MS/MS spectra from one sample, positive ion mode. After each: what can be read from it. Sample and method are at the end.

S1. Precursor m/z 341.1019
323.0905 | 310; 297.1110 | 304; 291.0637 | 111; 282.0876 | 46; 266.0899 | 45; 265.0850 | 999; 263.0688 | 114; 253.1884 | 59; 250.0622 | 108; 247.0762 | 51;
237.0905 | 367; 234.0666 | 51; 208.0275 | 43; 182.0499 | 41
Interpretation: Ion C19H17O6+, likely [M+H]+ of C19H16O6; structure open. Estimated probability 0.96. It comes off at 3.1 min.
Annotated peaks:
  237.0905: C16H13O2+
  250.0622: C16H10O3+•
  263.0688: C17H11O3+
  265.0850: C17H13O3+
  291.0637: C18H11O4+
  297.1110: C18H17O4+
  323.0905: C19H15O5+

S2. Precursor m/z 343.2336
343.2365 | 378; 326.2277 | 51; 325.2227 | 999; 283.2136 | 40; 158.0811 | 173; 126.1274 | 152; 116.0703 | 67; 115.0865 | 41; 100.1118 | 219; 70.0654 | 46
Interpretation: Formula C16H30N4O4 ([M+H]+), rings plus double bonds: 4. No structure assigned. It comes off at 3.1 min.
Annotated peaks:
  70.0654: C4H8N+
  100.1118: C6H14N+
  115.0865: C5H11N2O+
  116.0703: C5H10NO2+
  126.1274: C8H16N+
  158.0811: C7H12NO3+
  325.2227: C16H29N4O3+
  343.2365: precursor

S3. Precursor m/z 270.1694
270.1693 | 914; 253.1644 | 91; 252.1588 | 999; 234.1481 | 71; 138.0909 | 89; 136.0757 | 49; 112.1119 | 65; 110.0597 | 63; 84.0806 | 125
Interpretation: Composition C14H24NO4+; not identified further. Estimated probability 1.00. It comes off at 3.1 min.
Ranked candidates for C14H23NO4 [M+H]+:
  O=C(O)CCCCCCCC(=O)C=CC=NCCO 0.14
  CCCCCCCC(O)=C1C(=O)C(CCO)N=C1O (in silico) 0.03
  none of these 0.83
Annotated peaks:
  84.0806: C5H10N+
  110.0597: C6H8NO+
  112.1119: C7H14N+
  136.0757: C8H10NO+
  138.0909: C8H12NO+
  234.1481: C14H20NO2+
  252.1588: C14H22NO3+
  270.1693: precursor

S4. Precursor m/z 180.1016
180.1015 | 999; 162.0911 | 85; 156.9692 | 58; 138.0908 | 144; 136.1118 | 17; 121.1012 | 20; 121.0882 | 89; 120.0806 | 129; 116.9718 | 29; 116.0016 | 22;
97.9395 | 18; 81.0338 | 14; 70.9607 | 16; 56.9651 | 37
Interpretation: Composition C10H14NO2+; not identified further. Estimated probability 0.99. It comes off at 3.2 min.
Annotated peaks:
  81.0338: C5H5O+
  120.0806: C8H10N+
  121.0882: C8H11N+•
  121.1012: C9H13+
  136.1118: C9H14N+
  138.0908: C8H12NO+
  162.0911: C10H12NO+
  180.1015: precursor

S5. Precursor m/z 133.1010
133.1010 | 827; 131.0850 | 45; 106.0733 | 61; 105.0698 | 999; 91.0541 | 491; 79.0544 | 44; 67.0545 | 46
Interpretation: Composition C10H13+; not identified further. Estimated probability 1.00. It comes off at 3.2 min.
Annotated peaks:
  67.0545: C5H7+
  79.0544: C6H7+
  91.0541: C7H7+
  105.0698: C8H9+
  133.1010: precursor

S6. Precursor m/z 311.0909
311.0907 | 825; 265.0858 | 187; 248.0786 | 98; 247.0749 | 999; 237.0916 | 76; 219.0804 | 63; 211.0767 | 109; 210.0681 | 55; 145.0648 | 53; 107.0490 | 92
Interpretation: Ion C18H15O5+, likely [M+H]+ of C18H14O5; structure open. Estimated probability 0.97. It comes off at 3.2 min.
Annotated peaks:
  107.0490: C7H7O+
  145.0648: C10H9O+
  219.0804: C16H11O+
  237.0916: C16H13O2+
  247.0749: C17H11O2+
  265.0858: C17H13O3+
  311.0907: precursor

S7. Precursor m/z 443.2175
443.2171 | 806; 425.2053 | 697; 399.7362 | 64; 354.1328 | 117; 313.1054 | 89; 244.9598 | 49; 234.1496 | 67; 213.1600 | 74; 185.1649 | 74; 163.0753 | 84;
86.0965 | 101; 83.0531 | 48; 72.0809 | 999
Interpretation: Composition C24H31N2O6+; not identified further. Estimated probability 0.95. It comes off at 3.2 min.
Annotated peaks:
  72.0809: C4H10N+
  86.0965: C5H12N+
  163.0753: C10H11O2+
  185.1649: C10H21N2O+
  213.1600: C11H21N2O2+
  234.1496: C14H20NO2+
  313.1054: C18H17O5+
  354.1328: C20H20NO5+
  425.2053: C24H29N2O5+
  443.2171: precursor

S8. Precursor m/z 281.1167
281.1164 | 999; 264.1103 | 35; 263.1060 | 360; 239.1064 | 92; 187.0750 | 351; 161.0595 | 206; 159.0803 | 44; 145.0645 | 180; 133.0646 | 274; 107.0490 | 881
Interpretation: Composition C18H17O3+; not identified further. Estimated probability 1.00. It comes off at 3.2 min.
Annotated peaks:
  107.0490: C7H7O+
  133.0646: C9H9O+
  145.0645: C10H9O+
  159.0803: C11H11O+
  161.0595: C10H9O2+
  187.0750: C12H11O2+
  239.1064: C16H15O2+
  263.1060: C18H15O2+
  281.1164: precursor

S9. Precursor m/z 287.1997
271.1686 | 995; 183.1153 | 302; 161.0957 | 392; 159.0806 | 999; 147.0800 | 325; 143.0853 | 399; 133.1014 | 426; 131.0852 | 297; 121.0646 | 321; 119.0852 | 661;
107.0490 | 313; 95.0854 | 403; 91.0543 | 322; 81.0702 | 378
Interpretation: Composition C19H27O2+; not identified further. Estimated probability 0.98. It comes off at 3.3 min.
Annotated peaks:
  81.0702: C6H9+
  91.0543: C7H7+
  95.0854: C7H11+
  107.0490: C7H7O+
  119.0852: C9H11+
  121.0646: C8H9O+
  131.0852: C10H11+
  133.1014: C10H13+
  143.0853: C11H11+
  147.0800: C10H11O+
  159.0806: C11H11O+
  161.0957: C11H13O+
  271.1686: C18H23O2+

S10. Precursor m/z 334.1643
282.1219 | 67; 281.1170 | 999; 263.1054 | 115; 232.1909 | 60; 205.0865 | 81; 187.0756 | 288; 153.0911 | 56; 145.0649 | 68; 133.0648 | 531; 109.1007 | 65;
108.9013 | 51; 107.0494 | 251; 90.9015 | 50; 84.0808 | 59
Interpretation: Ion C18H24NO5+, likely [M+NH4]+ of C18H20O5; structure open. Estimated probability 0.96. It comes off at 3.3 min.
Annotated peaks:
  107.0494: C7H7O+
  109.1007: C8H13+
  133.0648: C9H9O+
  145.0649: C10H9O+
  153.0911: C9H13O2+
  187.0756: C12H11O2+
  205.0865: C12H13O3+
  263.1054: C18H15O2+
  281.1170: C18H17O3+

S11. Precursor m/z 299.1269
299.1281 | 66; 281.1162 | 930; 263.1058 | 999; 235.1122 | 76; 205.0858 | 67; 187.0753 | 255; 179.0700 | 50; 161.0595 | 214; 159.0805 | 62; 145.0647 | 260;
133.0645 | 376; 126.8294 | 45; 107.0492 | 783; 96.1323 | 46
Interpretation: Enterolactone, C18H18O4, [M+H]+, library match (level 2). SMILES O=C1OCC(Cc2cccc(O)c2)C1Cc1cccc(O)c1 Isomers are not excluded. Belongs to Furanoid lignans. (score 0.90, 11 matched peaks). It comes off at 3.3 min.
Annotated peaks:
  107.0492: C7H7O+ from *Cc1cccc(O)c1
  133.0645: C9H9O+
  145.0647: C10H9O+
  159.0805: C11H11O+
  161.0595: C10H9O2+
  179.0700: C10H11O3+
  187.0753: C12H11O2+
  205.0858: C12H13O3+
  235.1122: C17H15O+
  263.1058: C18H15O2+
  281.1162: C18H17O3+
  299.1281: precursor

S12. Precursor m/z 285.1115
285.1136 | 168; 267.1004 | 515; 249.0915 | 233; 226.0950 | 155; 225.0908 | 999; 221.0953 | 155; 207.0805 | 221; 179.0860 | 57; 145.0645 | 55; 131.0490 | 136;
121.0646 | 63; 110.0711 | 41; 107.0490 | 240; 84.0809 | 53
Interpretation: Composition C17H17O4+; not identified further. Estimated probability 1.00. It comes off at 3.3 min.
Annotated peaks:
  107.0490: C7H7O+
  121.0646: C8H9O+
  131.0490: C9H7O+
  145.0645: C10H9O+
  179.0860: C14H11+
  207.0805: C15H11O+
  221.0953: C16H13O+
  225.0908: C15H13O2+
  249.0915: C17H13O2+
  267.1004: C17H15O3+
  285.1136: precursor

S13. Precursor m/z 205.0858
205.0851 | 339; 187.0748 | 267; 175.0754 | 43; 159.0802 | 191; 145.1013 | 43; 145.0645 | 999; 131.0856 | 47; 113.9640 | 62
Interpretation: Composition C12H13O3+; not identified further. Estimated probability 1.00. It comes off at 3.3 min.
Annotated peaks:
  131.0856: C10H11+
  145.0645: C10H9O+
  159.0802: C11H11O+
  175.0754: C11H11O2+
  187.0748: C12H11O2+
  205.0851: precursor

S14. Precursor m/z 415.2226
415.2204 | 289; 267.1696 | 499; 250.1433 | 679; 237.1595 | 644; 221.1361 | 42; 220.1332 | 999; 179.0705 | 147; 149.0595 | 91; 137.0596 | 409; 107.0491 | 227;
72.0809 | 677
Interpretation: Ion C23H31N2O5+, likely [M+H]+ of C23H30N2O5; structure open. Likely class: Phenols. Estimated probability 0.98. It comes off at 3.3 min.
Ranked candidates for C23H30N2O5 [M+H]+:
  COc1cc(CCC(=O)NCCCCNC(=O)CCc2ccc(O)cc2)ccc1O (in silico) 0.20
  none of these 0.80
Annotated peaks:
  72.0809: C4H10N+
  107.0491: C7H7O+
  137.0596: C8H9O2+
  149.0595: C9H9O2+
  179.0705: C10H11O3+
  220.1332: C13H18NO2+
  237.1595: C13H21N2O2+
  250.1433: C14H20NO3+
  267.1696: C14H23N2O3+
  415.2204: precursor

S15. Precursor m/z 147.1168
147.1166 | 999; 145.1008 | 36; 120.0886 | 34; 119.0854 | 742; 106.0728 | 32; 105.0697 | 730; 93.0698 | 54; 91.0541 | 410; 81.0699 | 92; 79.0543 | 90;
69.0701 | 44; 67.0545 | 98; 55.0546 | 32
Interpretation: Composition C11H15+; not identified further. Estimated probability 1.00. It comes off at 3.3 min.
Annotated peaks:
  55.0546: C4H7+
  67.0545: C5H7+
  69.0701: C5H9+
  79.0543: C6H7+
  81.0699: C6H9+
  91.0541: C7H7+
  93.0698: C7H9+
  105.0697: C8H9+
  119.0854: C9H11+
  147.1166: precursor

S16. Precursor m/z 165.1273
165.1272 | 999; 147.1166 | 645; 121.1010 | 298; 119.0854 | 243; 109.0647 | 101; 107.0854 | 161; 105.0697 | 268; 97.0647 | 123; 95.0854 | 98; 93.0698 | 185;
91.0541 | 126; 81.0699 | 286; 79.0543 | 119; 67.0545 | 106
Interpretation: Composition C11H17O+; not identified further. Likely class: Organooxygen compounds. May be an in-source fragment. Estimated probability 1.00. It comes off at 3.3 min.
Annotated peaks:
  67.0545: C5H7+
  79.0543: C6H7+
  81.0699: C6H9+
  91.0541: C7H7+
  93.0698: C7H9+
  95.0854: C7H11+
  97.0647: C6H9O+
  105.0697: C8H9+
  107.0854: C8H11+
  109.0647: C7H9O+
  119.0854: C9H11+
  121.1010: C9H13+
  147.1166: C11H15+
  165.1272: precursor

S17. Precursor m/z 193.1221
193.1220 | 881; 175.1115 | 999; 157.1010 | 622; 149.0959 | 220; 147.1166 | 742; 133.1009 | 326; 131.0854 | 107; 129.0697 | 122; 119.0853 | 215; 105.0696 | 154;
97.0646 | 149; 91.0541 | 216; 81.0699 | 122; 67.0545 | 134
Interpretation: Composition C12H17O2+; not identified further. Estimated probability 1.00. It comes off at 3.4 min.
Annotated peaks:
  67.0545: C5H7+
  81.0699: C6H9+
  91.0541: C7H7+
  97.0646: C6H9O+
  105.0696: C8H9+
  119.0853: C9H11+
  129.0697: C10H9+
  131.0854: C10H11+
  133.1009: C10H13+
  147.1166: C11H15+
  149.0959: C10H13O+
  157.1010: C12H13+
  175.1115: C12H15O+
  193.1220: precursor

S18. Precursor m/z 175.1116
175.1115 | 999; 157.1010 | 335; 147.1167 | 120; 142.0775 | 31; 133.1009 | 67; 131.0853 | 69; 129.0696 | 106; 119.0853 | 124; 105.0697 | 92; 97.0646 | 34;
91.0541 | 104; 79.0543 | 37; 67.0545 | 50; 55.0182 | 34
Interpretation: Composition C12H15O+; not identified further. May be an in-source fragment. Estimated probability 1.00. It comes off at 3.4 min.
Annotated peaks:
  55.0182: C3H3O+
  67.0545: C5H7+
  79.0543: C6H7+
  91.0541: C7H7+
  97.0646: C6H9O+
  105.0697: C8H9+
  119.0853: C9H11+
  129.0696: C10H9+
  131.0853: C10H11+
  133.1009: C10H13+
  147.1167: C11H15+
  157.1010: C12H13+
  175.1115: precursor

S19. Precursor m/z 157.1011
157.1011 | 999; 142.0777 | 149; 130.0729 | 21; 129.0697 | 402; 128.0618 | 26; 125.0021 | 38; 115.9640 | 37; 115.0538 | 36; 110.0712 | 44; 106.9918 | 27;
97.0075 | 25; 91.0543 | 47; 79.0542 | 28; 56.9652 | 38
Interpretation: Composition C12H13+; not identified further. Estimated probability 1.00. It comes off at 3.4 min.
Annotated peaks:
  79.0542: C6H7+
  91.0543: C7H7+
  115.0538: C9H7+
  129.0697: C10H9+
  142.0777: C11H10+•
  157.1011: precursor

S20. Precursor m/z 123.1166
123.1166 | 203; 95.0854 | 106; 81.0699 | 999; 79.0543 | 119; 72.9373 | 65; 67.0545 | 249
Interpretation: Composition C9H15+; not identified further. Estimated probability 1.00. It comes off at 3.4 min.
Annotated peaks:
  67.0545: C5H7+
  79.0543: C6H7+
  81.0699: C6H9+
  95.0854: C7H11+
  123.1166: precursor

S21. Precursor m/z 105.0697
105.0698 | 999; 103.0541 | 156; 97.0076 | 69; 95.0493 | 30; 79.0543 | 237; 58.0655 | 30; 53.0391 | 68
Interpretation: Composition C8H9+; not identified further. Estimated probability 1.00. It comes off at 3.4 min.
Annotated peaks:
  53.0391: C4H5+
  79.0543: C6H7+
  105.0698: precursor

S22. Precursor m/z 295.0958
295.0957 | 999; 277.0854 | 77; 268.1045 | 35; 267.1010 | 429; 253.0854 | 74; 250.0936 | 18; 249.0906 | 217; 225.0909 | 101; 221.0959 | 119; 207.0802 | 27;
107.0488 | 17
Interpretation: Composition C18H15O4+; not identified further. Estimated probability 1.00. It comes off at 3.4 min.
Annotated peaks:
  107.0488: C7H7O+
  207.0802: C15H11O+
  221.0959: C16H13O+
  225.0909: C15H13O2+
  249.0906: C17H13O2+
  253.0854: C16H13O3+
  267.1010: C17H15O3+
  277.0854: C18H13O3+
  295.0957: precursor

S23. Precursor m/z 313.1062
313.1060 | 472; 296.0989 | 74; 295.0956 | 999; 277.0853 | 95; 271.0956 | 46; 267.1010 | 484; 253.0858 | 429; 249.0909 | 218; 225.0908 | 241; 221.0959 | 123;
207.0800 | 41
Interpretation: Ion C18H17O5+, likely [M+H]+ of C18H16O5; structure open. Estimated probability 0.90. It comes off at 3.4 min.
Annotated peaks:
  207.0800: C15H11O+
  221.0959: C16H13O+
  225.0908: C15H13O2+
  249.0909: C17H13O2+
  253.0858: C16H13O3+
  267.1010: C17H15O3+
  271.0956: C16H15O4+
  277.0853: C18H13O3+
  295.0956: C18H15O4+
  313.1060: precursor

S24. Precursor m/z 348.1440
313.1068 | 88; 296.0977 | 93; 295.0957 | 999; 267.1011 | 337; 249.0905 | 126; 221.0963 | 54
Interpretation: Composition C18H22NO6+; not identified further. Estimated probability 0.99. It comes off at 3.4 min.
Annotated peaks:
  221.0963: C16H13O+
  249.0905: C17H13O2+
  267.1011: C17H15O3+
  295.0957: C18H15O4+
  313.1068: C18H17O5+

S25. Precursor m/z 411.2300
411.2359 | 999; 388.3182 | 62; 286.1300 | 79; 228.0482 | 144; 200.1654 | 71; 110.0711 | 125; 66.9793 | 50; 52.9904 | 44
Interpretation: Unassigned. It comes off at 3.4 min.

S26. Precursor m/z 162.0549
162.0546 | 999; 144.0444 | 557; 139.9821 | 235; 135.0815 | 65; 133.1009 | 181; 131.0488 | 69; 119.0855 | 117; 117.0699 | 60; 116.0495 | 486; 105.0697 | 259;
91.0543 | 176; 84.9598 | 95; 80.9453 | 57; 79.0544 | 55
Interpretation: Ion C9H8NO2+, likely [M+H]+ of C9H7NO2; structure open. Estimated probability 0.98. It comes off at 3.5 min.
Ranked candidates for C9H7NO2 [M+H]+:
  2,4-Quinolinediol, Oc1cc(O)c2ccccc2n1 0.16
  2,8-Quinolinediol, O=c1ccc2cccc(O)c2[nH]1 0.11
  quinoline-2,6-diol, Oc1ccc2nc(O)ccc2c1 0.09
  3-hydroxy-1H-quinolin-2-one, O=c1[nH]c2ccccc2cc1O 0.07
  none of these 0.57
Annotated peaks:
  79.0544: C6H7+
  91.0543: C7H7+
  116.0495: C8H6N+
  144.0444: C9H6NO+
  162.0546: precursor

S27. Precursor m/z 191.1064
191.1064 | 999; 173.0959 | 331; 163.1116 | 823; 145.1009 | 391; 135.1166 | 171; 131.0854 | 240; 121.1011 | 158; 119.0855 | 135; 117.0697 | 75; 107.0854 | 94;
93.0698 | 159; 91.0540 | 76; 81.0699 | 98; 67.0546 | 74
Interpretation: Composition C12H15O2+; not identified further. Estimated probability 1.00. It comes off at 3.5 min.
Annotated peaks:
  67.0546: C5H7+
  81.0699: C6H9+
  91.0540: C7H7+
  93.0698: C7H9+
  107.0854: C8H11+
  117.0697: C9H9+
  119.0855: C9H11+
  121.1011: C9H13+
  131.0854: C10H11+
  135.1166: C10H15+
  145.1009: C11H13+
  163.1116: C11H15O+
  173.0959: C12H13O+
  191.1064: precursor

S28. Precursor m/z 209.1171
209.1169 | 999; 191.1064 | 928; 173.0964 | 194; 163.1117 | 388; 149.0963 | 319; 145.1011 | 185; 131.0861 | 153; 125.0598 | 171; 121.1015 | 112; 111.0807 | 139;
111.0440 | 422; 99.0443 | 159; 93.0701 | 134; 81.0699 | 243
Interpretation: Composition C12H17O3+; not identified further. Estimated probability 1.00. It comes off at 3.5 min.
Annotated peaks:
  81.0699: C6H9+
  93.0701: C7H9+
  99.0443: C5H7O2+
  111.0440: C6H7O2+
  111.0807: C7H11O+
  121.1015: C9H13+
  125.0598: C7H9O2+
  131.0861: C10H11+
  145.1011: C11H13+
  149.0963: C10H13O+
  163.1117: C11H15O+
  173.0964: C12H13O+
  191.1064: C12H15O2+
  209.1169: precursor

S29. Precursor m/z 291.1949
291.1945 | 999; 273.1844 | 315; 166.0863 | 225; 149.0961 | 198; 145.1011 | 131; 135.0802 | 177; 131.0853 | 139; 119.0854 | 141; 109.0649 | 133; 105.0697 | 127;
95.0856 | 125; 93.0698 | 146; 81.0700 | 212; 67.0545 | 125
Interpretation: Composition C18H27O3+; not identified further. Estimated probability 0.97. It comes off at 3.5 min.
Annotated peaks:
  67.0545: C5H7+
  81.0700: C6H9+
  93.0698: C7H9+
  95.0856: C7H11+
  105.0697: C8H9+
  109.0649: C7H9O+
  119.0854: C9H11+
  131.0853: C10H11+
  135.0802: C9H11O+
  145.1011: C11H13+
  149.0961: C10H13O+
  273.1844: C18H25O2+
  291.1945: precursor

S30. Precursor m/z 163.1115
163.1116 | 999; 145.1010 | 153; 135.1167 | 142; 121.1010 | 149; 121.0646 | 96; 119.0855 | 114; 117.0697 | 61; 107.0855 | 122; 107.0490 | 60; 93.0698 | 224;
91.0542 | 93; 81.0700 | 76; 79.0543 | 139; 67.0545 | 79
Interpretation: Level 3: related to the [M+H-2H2O]+ ion of Dihydrojasmonic Acid, CCCCCC1C(=O)CCC1CC(=O)O, with -CH2 (-14.0157 Da). (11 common, 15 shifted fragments) That gives C11H15O+. The link is tentative. Co-elutes with S27, which gives this ion as a fragment: possibly formed in the source. It comes off at 3.5 min.
Annotated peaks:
  67.0545: C5H7+
  79.0543: C6H7+
  81.0700: C6H9+
  91.0542: C7H7+
  93.0698: C7H9+
  107.0490: C7H7O+
  107.0855: C8H11+
  117.0697: C9H9+
  119.0855: C9H11+
  121.0646: C8H9O+
  121.1010: C9H13+
  135.1167: C10H15+
  145.1010: C11H13+
  163.1116: precursor

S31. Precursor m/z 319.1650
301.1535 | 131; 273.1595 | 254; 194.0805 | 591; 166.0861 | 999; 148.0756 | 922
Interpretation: Ion C17H23N2O4+, likely [M+H]+ of C17H22N2O4; structure open. Estimated probability 0.95. It comes off at 3.5 min.
Annotated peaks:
  148.0756: C9H10NO+
  166.0861: C9H12NO2+
  194.0805: C10H12NO3+
  273.1595: C16H21N2O2+
  301.1535: C17H21N2O3+

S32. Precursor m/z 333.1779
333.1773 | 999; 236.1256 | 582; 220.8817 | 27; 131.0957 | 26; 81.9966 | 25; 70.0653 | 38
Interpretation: Composition C16H26N2NaO4+; not identified further. Estimated probability 0.96. It comes off at 3.5 min.
Ranked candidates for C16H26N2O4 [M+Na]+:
  CCCCCC(=O)N1CCCC1C(=O)N1CCCC1C(=O)O (in silico) 0.06
  CCCCCC=CC(=O)N1CCCC1C(=O)NC(C)C(=O)O (in silico) 0.04
  none of these 0.90
Annotated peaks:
  70.0653: C4H8N+
  236.1256: C11H19NNaO3+
  333.1773: precursor

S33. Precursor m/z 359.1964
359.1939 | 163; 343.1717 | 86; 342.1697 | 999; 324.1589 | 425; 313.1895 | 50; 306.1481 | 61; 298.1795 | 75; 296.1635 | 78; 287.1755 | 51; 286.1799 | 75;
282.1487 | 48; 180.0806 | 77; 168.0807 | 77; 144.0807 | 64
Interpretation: Ion C20H27N2O4+, likely [M+H]+ of C20H26N2O4; structure open. Estimated probability 0.90. It comes off at 3.6 min.
Ranked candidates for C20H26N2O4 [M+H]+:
  O=C(O)CCCCCCCC1NC(C(=O)O)Cc2c1[nH]c1ccccc21 (in silico) 0.17
  none of these 0.83
Annotated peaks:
  144.0807: C10H10N+
  168.0807: C12H10N+
  180.0806: C13H10N+
  282.1487: C18H20NO2+
  286.1799: C18H24NO2+
  287.1755: C17H23N2O2+
  296.1635: C19H22NO2+
  298.1795: C19H24NO2+
  306.1481: C20H20NO2+
  313.1895: C19H25N2O2+
  324.1589: C20H22NO3+
  342.1697: C20H24NO4+
  359.1939: precursor

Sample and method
Organism or sample type: Mus musculus
Mass spectrometer: Q Exactive
Preparation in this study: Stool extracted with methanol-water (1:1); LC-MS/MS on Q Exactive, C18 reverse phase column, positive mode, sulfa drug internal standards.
Sample metadata: time: post stress; sleep: sleep deprivation; extract: methanol-water (1:1); material: stool; strain: C57BL/6N; latitude and longitude as deposited: 42.06 N, 87.67 W; method: C18 reverse phase, positive mode, Q Exactive; treatment: BBS (control)
Study: ONR Primary - Stool
MassIVE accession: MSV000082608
